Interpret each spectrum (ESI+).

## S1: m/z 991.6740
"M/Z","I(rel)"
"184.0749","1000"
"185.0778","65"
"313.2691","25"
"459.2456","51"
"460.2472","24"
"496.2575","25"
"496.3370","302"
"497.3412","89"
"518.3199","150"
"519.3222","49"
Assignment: Composition C48H101N2O14P2+; not identified further. RT = 5.8 min.
Peaks: m/z 184.0749 C5H15NO4P+

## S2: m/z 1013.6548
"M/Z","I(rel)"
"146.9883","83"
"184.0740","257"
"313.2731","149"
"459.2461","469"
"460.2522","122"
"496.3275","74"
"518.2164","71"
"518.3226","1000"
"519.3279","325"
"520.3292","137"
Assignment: Composition C48H100N2NaO14P2+; not identified further. RT = 5.8 min.
Peaks: m/z 313.2731 C19H37O3+

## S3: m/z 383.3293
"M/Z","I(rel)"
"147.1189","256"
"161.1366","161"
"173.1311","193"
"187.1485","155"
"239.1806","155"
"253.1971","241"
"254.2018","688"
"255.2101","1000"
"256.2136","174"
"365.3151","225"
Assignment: Composition C27H43O+; not identified further. RT = 6.4 min.
Peaks: m/z 255.2101 C19H27+ (loss of C8H16O); m/z 253.1971 C19H25+ (loss of C8H18O); m/z 239.1806 C18H23+ (loss of C9H20O); m/z 187.1485 C14H19+ (loss of C13H24O); m/z 147.1189 C11H15+

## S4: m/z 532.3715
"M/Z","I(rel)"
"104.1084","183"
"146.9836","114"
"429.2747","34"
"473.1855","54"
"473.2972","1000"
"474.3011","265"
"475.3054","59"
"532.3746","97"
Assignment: Lipid LPC O-18:0 (C26H56NO6P, [M+Na]+), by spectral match. RT = 6.6 min.
Peaks: m/z 429.2747 C21H43NaO5P+ (loss of C5H13NO); m/z 146.9836 C2H5NaO4P+; m/z 104.1084 C5H14NO+

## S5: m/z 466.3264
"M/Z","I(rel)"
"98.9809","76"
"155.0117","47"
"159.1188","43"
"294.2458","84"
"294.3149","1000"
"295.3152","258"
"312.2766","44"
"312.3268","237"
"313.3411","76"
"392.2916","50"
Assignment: C23H49NO6P+; most likely C23H48NO6P as [M+H]+. No structure assigned. Class: Glycerophospholipids. RT = 6.6 min.
Peaks: m/z 392.2916 C20H43NO4P+ (loss of C3H6O2); m/z 312.3268 C20H42NO+ (loss of C3H7O5P); m/z 294.3149 C20H40N+ (loss of C3H9O6P); m/z 159.1188 C12H15+; m/z 155.0117 C3H8O5P+
Candidates for C23H48NO6P [M+H]+, with the chance of each: 9% CCCCCCCCC=CCCCCCCCCNCCOP(=O)(O)OCC(O)CO (in silico); 91% not listed

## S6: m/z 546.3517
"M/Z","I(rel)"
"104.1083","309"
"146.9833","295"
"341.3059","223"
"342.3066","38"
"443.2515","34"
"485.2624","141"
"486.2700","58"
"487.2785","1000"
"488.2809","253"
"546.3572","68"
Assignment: Level 3: C26H54NO7P | [M+Na]+ | LPC 18:0 or isomer. RT = 7.2 min.
Peaks: m/z 546.3572 C26H54NNaO7P+ (precursor); m/z 487.2785 C23H45NaO7P+ (loss of C3H9N); m/z 341.3059 C21H41O3+; m/z 146.9833 C2H5NaO4P+; m/z 104.1083 C5H14NO+

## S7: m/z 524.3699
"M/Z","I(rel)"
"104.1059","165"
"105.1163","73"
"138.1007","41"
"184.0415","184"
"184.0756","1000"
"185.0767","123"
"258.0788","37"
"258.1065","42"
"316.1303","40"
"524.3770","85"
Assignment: Composition C26H55NO7P+; not identified further. RT = 7.9 min

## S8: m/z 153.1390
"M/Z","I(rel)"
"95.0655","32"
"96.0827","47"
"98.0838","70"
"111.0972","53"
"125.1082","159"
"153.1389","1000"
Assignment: Composition C9H17N2+; not identified further. RT = 11.6 min.
Peaks: m/z 153.1389 C9H17N2+ (precursor); m/z 125.1082 C7H13N2+ (loss of C2H4)

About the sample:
Source given for the study: animalia
Instrument: maXis
Preparation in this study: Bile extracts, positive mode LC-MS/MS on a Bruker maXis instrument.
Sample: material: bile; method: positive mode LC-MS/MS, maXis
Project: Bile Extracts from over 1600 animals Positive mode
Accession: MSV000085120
